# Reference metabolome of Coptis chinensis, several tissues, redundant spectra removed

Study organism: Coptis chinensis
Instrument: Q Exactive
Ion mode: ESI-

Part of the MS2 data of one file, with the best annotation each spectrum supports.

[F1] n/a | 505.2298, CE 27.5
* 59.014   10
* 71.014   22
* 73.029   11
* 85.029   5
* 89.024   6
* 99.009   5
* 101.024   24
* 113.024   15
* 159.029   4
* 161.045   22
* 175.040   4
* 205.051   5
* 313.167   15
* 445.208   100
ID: C23H37O12-; most likely C21H34O10 as [M+CH3COO]-. No structure assigned. Class: Prenol lipids. Confidence 0.94.
Chance of each structure for C21H34O10 [M+CH3COO]-: CC1(C)C2CC=C(COC3OC(COC4OC(CO)C(O)C4O)C(O)C(O)C3O)C1C2 (20%) | CC1(C)C2C=C(COC3OC(COC4OCC(O)(CO)C4O)C(O)C(O)C3O)CC1C2 (17%) | C=C1C(OC2OC(COC3OCC(O)(CO)C3O)C(O)C(O)C2O)CC2CC1C2(C)C (15%) | CC1(C)C2CC=C(COC3OC(COC4OCC(O)C(O)C4O)C(O)C(O)C3O)C1C2 (11%) | CC1(C)C2CC=C(COC3OC(COC4OCC(O)(CO)C4O)C(O)C(O)C3O)C1C2 (5%) | not listed (32%)
Fragment ions: 445.208: C21H33O10- (loss of C2H4O2) | 313.167: C16H25O6- (loss of C7H12O6) | 205.051: C11H9O4- | 161.045: C6H9O5- | 159.029: C6H7O5- | 113.024: C5H5O3- | 101.024: C4H5O3- | 99.009: C4H3O3- | 89.024: C3H5O3- | 85.029: C4H5O2- | 73.029: C3H5O2- | 71.014: C3H3O2- | 59.014: C2H3O2-

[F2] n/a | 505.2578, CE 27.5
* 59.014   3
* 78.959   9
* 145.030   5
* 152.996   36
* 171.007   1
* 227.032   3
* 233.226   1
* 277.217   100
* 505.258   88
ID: lysophosphatidylglycerol; LPG 18:3; C24H43O9P; [M-H]-.
Fragment ions: 505.258: C24H42O9P- precursor | 277.217: C18H29O2- | 152.996: C3H6O5P- | 145.030: C9H5O2- | 78.959: O3P-

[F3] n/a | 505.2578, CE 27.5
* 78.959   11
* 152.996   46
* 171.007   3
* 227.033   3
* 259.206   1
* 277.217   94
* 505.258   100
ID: [M-H]- of LPG 18:3, C24H43O9P (rule-based lipid annotation). The chain is known only by its carbons and double bonds.
Fragment ions: 505.258: C24H42O9P- precursor | 277.217: C18H29O2- | 152.996: C3H6O5P- | 78.959: O3P-

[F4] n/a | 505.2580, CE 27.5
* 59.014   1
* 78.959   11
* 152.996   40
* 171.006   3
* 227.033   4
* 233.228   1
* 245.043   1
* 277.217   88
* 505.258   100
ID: LPG 18:3, C24H43O9P, [M-H]-; lysophosphatidylglycerol by its class-specific fragments.
Fragment ions: 505.258: C24H42O9P- precursor | 277.217: C18H29O2- | 227.033: C6H12O7P- | 152.996: C3H6O5P- | 78.959: O3P-

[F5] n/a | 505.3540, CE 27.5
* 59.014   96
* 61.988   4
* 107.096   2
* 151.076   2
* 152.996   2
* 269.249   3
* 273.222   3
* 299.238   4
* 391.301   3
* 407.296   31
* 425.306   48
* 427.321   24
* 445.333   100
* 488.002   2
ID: Ion formula C30H49O6-; adduct and structure open. Class: Steroids and steroid derivatives. Confidence 0.97.
Fragment ions: 445.333: C28H45O4- (loss of C2H4O2) | 427.321: C28H43O3- (loss of C2H6O3) | 425.306: C28H41O3- (loss of C2H8O3) | 407.296: C28H39O2- (loss of C2H10O4) | 59.014: C2H3O2-

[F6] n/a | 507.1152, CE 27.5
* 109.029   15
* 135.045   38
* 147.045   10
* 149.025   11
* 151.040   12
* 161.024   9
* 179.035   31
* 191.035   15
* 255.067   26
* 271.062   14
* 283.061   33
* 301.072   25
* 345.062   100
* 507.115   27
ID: C23H23O13-; most likely C23H24O13 as [M-H]-. No structure assigned. Confidence 1.00.
Fragment ions: 507.115: C23H23O13- precursor | 345.062: C17H13O8- (loss of C6H10O5) | 301.072: C16H13O6- | 283.061: C16H11O5- | 271.062: C15H11O5- | 255.067: C15H11O4- | 191.035: C10H7O4- | 179.035: C9H7O4- | 161.024: C9H5O3- | 151.040: C8H7O3- | 149.025: C8H5O3- | 147.045: C9H7O2- | 135.045: C8H7O2- | 109.029: C6H5O2-

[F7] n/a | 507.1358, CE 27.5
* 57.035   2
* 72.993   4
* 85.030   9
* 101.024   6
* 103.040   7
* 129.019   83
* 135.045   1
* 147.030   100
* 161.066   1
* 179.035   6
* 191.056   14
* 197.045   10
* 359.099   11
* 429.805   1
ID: Ion formula probably C20H27O15-. Confidence 0.51.
Fragment ions: 359.099: C15H19O10- (loss of C5H8O5) | 197.045: C9H9O5- | 191.056: C7H11O6- | 179.035: C9H7O4- | 147.030: C5H7O5- | 129.019: C5H5O4- | 103.040: C4H7O3- | 101.024: C4H5O3- | 85.030: C4H5O2-

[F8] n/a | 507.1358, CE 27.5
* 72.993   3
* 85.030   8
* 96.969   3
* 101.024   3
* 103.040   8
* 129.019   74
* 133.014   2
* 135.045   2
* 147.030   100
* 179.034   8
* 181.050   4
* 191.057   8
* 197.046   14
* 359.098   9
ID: Ion formula probably C20H27O15-. Confidence 0.51.
Fragment ions: 359.098: C15H19O10- (loss of C5H8O5) | 197.046: C9H9O5- | 191.057: C7H11O6- | 179.034: C9H7O4- | 147.030: C5H7O5- | 129.019: C5H5O4- | 103.040: C4H7O3- | 85.030: C4H5O2-

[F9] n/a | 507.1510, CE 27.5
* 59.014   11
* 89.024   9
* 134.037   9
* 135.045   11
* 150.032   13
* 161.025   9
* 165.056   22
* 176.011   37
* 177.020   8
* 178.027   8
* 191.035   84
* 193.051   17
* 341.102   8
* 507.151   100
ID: C24H27O12-; most likely C24H28O12 as [M-H]-. No structure assigned. Confidence 0.98.
Fragment ions: 507.151: C24H27O12- precursor | 341.102: C19H17O6- (loss of C5H10O6) | 193.051: C10H9O4- | 191.035: C10H7O4- | 177.020: C9H5O4- | 165.056: C9H9O3- | 161.025: C9H5O3- | 150.032: C8H6O3-• | 135.045: C8H7O2- | 134.037: C8H6O2-• | 89.024: C3H5O3- | 59.014: C2H3O2-

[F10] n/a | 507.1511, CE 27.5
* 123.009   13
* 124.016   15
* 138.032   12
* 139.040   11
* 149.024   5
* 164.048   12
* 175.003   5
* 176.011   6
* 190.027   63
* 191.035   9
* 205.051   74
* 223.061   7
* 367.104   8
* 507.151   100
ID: C24H27O12-; most likely C24H28O12 as [M-H]-. No structure assigned. Confidence 0.99.
Fragment ions: 507.151: C24H27O12- precursor | 367.104: C17H19O9- (loss of C7H8O3) | 223.061: C11H11O5- | 205.051: C11H9O4- | 191.035: C10H7O4- | 190.027: C10H6O4-• | 164.048: C9H8O3-• | 149.024: C8H5O3- | 139.040: C7H7O3- | 138.032: C7H6O3-• | 124.016: C6H4O3-•

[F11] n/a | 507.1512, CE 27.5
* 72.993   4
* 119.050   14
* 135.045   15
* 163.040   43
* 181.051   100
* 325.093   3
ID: C24H27O12-; most likely C24H28O12 as [M-H]-. No structure assigned. Confidence 0.93.
Fragment ions: 181.051: C9H9O4- | 163.040: C9H7O3- | 135.045: C8H7O2- | 119.050: C8H7O-

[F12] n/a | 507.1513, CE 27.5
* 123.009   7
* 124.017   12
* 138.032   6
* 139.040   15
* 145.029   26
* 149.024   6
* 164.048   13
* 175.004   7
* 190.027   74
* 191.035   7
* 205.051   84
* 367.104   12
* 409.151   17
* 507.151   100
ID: C24H27O12-; most likely C24H28O12 as [M-H]-. No structure assigned. Confidence 0.97.
Fragment ions: 507.151: C24H27O12- precursor | 409.151: C20H25O9- (loss of C4H2O3) | 367.104: C17H19O9- (loss of C7H8O3) | 205.051: C11H9O4- | 191.035: C10H7O4- | 190.027: C10H6O4-• | 164.048: C9H8O3-• | 149.024: C8H5O3- | 145.029: C9H5O2- | 139.040: C7H7O3- | 124.017: C6H4O3-•

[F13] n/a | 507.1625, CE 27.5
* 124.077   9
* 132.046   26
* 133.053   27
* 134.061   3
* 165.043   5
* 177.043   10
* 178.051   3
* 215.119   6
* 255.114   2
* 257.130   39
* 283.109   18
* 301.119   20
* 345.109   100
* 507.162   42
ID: C23H27N2O11-; most likely C23H28N2O11 as [M-H]-. No structure assigned. Confidence 0.95.
Fragment ions: 507.162: C23H27N2O11- precursor | 345.109: C17H17N2O6- (loss of C6H10O5) | 301.119: C16H17N2O4- | 283.109: C16H15N2O3- | 257.130: C15H17N2O2- | 215.119: C13H15N2O- | 177.043: C9H7NO3-• | 133.053: C8H7NO-• | 132.046: C8H6NO- | 124.077: C7H10NO-

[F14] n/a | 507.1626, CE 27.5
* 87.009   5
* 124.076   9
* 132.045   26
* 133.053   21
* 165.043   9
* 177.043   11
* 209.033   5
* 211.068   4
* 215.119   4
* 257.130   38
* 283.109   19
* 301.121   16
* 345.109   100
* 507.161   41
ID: C23H27N2O11-; most likely C23H28N2O11 as [M-H]-. No structure assigned. Confidence 0.95.
Fragment ions: 507.161: C23H27N2O11- precursor | 345.109: C17H17N2O6- (loss of C6H10O5) | 301.121: C16H17N2O4- | 283.109: C16H15N2O3- | 257.130: C15H17N2O2- | 215.119: C13H15N2O- | 177.043: C9H7NO3-• | 133.053: C8H7NO-• | 132.045: C8H6NO- | 124.076: C7H10NO- | 87.009: C3H3O3-

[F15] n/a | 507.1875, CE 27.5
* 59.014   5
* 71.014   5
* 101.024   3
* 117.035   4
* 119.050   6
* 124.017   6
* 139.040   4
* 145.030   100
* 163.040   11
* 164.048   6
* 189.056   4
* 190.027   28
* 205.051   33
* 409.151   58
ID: C25H31O11-; most likely C25H32O11 as [M-H]-. No structure assigned. Confidence 0.92.
Fragment ions: 409.151: C20H25O9- (loss of C5H6O2) | 205.051: C11H9O4- | 190.027: C10H6O4-• | 163.040: C9H7O3- | 145.030: C9H5O2- | 139.040: C7H7O3- | 119.050: C8H7O- | 71.014: C3H3O2- | 59.014: C2H3O2-

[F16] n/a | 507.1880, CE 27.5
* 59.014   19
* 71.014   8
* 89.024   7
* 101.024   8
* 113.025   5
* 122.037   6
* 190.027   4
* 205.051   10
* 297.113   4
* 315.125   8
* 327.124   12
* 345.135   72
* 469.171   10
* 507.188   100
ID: C25H31O11-; most likely C25H32O11 as [M-H]-. No structure assigned. Confidence 0.99.
Fragment ions: 507.188: C25H31O11- precursor | 469.171: C22H29O11- (loss of C3H2) | 345.135: C19H21O6- (loss of C6H10O5) | 327.124: C19H19O5- (loss of C6H12O6) | 315.125: C18H19O5- (loss of C7H12O6) | 297.113: C18H17O4- | 205.051: C11H9O4- | 113.025: C5H5O3- | 101.024: C4H5O3- | 89.024: C3H5O3- | 71.014: C3H3O2- | 59.014: C2H3O2-

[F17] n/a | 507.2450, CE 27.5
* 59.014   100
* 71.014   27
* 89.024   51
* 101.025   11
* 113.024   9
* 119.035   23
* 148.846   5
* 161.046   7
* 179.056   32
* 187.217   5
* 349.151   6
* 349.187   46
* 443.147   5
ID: Ion formula C23H39O12-; adduct and structure open. Confidence 1.00.
Fragment ions: 349.187: C16H29O8- (loss of C7H10O4) | 349.151: C15H25O9- (loss of C8H14O3) | 179.056: C6H11O6- | 161.046: C6H9O5- | 119.035: C4H7O4- | 113.024: C5H5O3- | 101.025: C4H5O3- | 89.024: C3H5O3- | 71.014: C3H3O2- | 59.014: C2H3O2-

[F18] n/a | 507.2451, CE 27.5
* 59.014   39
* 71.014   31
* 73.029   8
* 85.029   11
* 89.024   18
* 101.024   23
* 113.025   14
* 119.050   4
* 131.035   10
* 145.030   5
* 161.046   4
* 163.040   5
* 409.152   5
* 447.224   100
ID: Ion formula C23H39O12-; adduct and structure open. Class: Prenol lipids. Confidence 1.00.
Fragment ions: 447.224: C21H35O10- (loss of C2H4O2) | 409.152: C20H25O9- (loss of C3H14O3) | 163.040: C9H7O3- | 161.046: C6H9O5- | 145.030: C9H5O2- | 131.035: C5H7O4- | 113.025: C5H5O3- | 101.024: C4H5O3- | 89.024: C3H5O3- | 85.029: C4H5O2- | 73.029: C3H5O2- | 71.014: C3H3O2- | 59.014: C2H3O2-

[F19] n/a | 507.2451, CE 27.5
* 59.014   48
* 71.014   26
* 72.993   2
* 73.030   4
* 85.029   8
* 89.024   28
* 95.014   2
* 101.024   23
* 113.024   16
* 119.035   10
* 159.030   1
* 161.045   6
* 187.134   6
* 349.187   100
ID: Ion formula C23H39O12-; adduct and structure open. Confidence 1.00.
Fragment ions: 349.187: C16H29O8- (loss of C7H10O4) | 187.134: C10H19O3- | 161.045: C6H9O5- | 119.035: C4H7O4- | 113.024: C5H5O3- | 101.024: C4H5O3- | 89.024: C3H5O3- | 85.029: C4H5O2- | 73.030: C3H5O2- | 71.014: C3H3O2- | 59.014: C2H3O2-

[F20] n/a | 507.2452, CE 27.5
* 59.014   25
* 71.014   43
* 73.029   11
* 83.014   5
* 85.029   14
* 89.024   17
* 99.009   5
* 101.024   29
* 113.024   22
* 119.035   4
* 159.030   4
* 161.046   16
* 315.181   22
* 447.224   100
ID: C23H39O12-; most likely C21H36O10 as [M+CH3COO]-. No structure assigned. Class: Prenol lipids. Confidence 0.95.
Fragment ions: 447.224: C21H35O10- (loss of C2H4O2) | 315.181: C16H27O6- (loss of C7H12O6) | 161.046: C6H9O5- | 119.035: C4H7O4- | 113.024: C5H5O3- | 101.024: C4H5O3- | 99.009: C4H3O3- | 89.024: C3H5O3- | 85.029: C4H5O2- | 83.014: C4H3O2- | 73.029: C3H5O2- | 71.014: C3H3O2- | 59.014: C2H3O2-

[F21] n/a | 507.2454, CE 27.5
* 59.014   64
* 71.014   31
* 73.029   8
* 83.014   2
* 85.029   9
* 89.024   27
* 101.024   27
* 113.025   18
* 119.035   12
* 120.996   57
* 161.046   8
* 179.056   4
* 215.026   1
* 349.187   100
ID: Ion formula C23H39O12-; adduct and structure open. Confidence 1.00.
Fragment ions: 349.187: C16H29O8- (loss of C7H10O4) | 179.056: C6H11O6- | 161.046: C6H9O5- | 119.035: C4H7O4- | 113.025: C5H5O3- | 101.024: C4H5O3- | 89.024: C3H5O3- | 85.029: C4H5O2- | 73.029: C3H5O2- | 71.014: C3H3O2- | 59.014: C2H3O2-

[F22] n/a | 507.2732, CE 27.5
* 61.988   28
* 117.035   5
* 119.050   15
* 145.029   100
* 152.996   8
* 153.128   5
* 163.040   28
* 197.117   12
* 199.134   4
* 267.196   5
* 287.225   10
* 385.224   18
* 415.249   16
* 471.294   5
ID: Unassigned.

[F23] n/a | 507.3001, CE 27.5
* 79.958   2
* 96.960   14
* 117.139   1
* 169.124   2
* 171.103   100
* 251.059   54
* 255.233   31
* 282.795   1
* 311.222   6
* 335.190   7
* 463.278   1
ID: Ion formula C25H47O8S-; adduct and structure open. Confidence 0.95.
Fragment ions: 335.190: C16H31O5S- (loss of C9H16O3) | 311.222: C18H31O4- (loss of C7H16O4S) | 255.233: C16H31O2- | 251.059: C9H15O6S- | 171.103: C9H15O3- | 96.960: HO4S-

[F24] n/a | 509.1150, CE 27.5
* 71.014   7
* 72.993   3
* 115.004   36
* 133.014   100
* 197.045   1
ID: Formula only (level 4): ion C19H25O16-; adduct uncertain.
Fragment ions: 133.014: C4H5O5- | 115.004: C4H3O4- | 71.014: C3H3O2-

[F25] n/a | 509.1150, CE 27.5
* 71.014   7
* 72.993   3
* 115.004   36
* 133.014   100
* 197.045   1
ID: Level 4: C19H25O16-.
Fragment ions: 133.014: C4H5O5- | 115.004: C4H3O4- | 71.014: C3H3O2-

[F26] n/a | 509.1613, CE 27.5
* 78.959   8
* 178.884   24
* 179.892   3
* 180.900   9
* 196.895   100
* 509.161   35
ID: No annotation.

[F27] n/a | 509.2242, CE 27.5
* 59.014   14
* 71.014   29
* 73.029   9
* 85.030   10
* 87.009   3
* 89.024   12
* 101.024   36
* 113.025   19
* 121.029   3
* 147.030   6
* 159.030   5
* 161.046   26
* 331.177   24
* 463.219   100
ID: Ion formula C22H37O13-; adduct and structure open. Class: Prenol lipids. Confidence 1.00.
Fragment ions: 463.219: C21H35O11- (loss of CH2O2) | 331.177: C16H27O7- (loss of C6H10O6) | 161.046: C6H9O5- | 159.030: C6H7O5- | 147.030: C5H7O5- | 113.025: C5H5O3- | 101.024: C4H5O3- | 89.024: C3H5O3- | 85.030: C4H5O2- | 73.029: C3H5O2- | 71.014: C3H3O2- | 59.014: C2H3O2-

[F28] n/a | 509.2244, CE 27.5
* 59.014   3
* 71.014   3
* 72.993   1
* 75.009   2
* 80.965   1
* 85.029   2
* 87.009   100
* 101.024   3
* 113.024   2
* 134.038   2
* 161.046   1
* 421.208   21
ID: Ion formula probably C22H37O13-. Confidence 0.56.
Fragment ions: 421.208: C19H33O10- (loss of C3H4O3) | 87.009: C3H3O3-

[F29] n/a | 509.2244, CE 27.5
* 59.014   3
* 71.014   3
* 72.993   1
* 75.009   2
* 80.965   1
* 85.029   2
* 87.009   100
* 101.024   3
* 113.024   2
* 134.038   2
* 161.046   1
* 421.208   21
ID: Ion formula probably C22H37O13-. Confidence 0.56.
Fragment ions: 421.208: C19H33O10- (loss of C3H4O3) | 87.009: C3H3O3-

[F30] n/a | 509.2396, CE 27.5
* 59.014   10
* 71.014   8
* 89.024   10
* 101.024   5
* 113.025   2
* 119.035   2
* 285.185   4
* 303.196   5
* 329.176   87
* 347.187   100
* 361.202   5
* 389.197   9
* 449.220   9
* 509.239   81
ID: C26H37O10-; most likely C26H38O10 as [M-H]-. No structure assigned. Confidence 0.98.
Fragment ions: 509.239: C26H37O10- precursor | 449.220: C24H33O8- (loss of C2H4O2) | 389.197: C22H29O6- (loss of C4H8O4) | 361.202: C21H29O5- (loss of C5H8O5) | 347.187: C20H27O5- (loss of C6H10O5) | 329.176: C20H25O4- (loss of C6H12O6) | 303.196: C19H27O3- | 285.185: C19H25O2- | 101.024: C4H5O3- | 89.024: C3H5O3- | 71.014: C3H3O2- | 59.014: C2H3O2-
